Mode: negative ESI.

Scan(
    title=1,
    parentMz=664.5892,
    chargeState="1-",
    peak_list=[(618.6979, 4), (618.5833, 100, "C40H76NO3-"), (588.5716, 6, "C39H74NO2-"), (586.5574, 3), (364.3576, 11, "C24H46NO-"), (339.3262, 3), (338.3429, 3), (321.3187, 3), (301.2130, 3), (261.2209, 5), (235.2068, 3)]
)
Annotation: Ion formula C41H78NO5-; adduct and structure open. Likely class: Fatty Acyls. RT = 12.6 min CE 25.

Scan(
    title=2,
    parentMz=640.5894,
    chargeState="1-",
    peak_list=[(594.5834, 100, "C38H76NO3-"), (336.3280, 9), (322.8699, 4), (310.3111, 5, "C20H40NO-"), (215.7473, 3)]
)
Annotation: Ion formula C39H78NO5-; adduct and structure open. Likely class: Sphingolipids. RT = 12.6 min CE 25.

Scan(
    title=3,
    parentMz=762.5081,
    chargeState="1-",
    peak_list=[(762.5048, 39, "C43H73NO8P- precursor"), (452.2791, 16), (356.9500, 3), (327.2328, 100, "C22H31O2-"), (301.2248, 12), (283.2422, 36, "C21H31-"), (255.2327, 77, "C16H31O2-"), (229.1946, 5), (196.0372, 5, "C5H11NO5P-"), (144.8911, 4), (140.0112, 5, "C2H7NO4P-"), (110.9355, 4)]
)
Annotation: Lipid: PE 16:0_22:6 (C43H74NO8P, [M-H]-). Chain lengths come from the fragments; sn-positions and double-bond positions are open. RT = 12.6 min CE 25.

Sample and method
Instrument: Thermo Q Exactive Plus Orbitrap
Method: negative mode, reversed phase C18
Run type: pooled QC
Sample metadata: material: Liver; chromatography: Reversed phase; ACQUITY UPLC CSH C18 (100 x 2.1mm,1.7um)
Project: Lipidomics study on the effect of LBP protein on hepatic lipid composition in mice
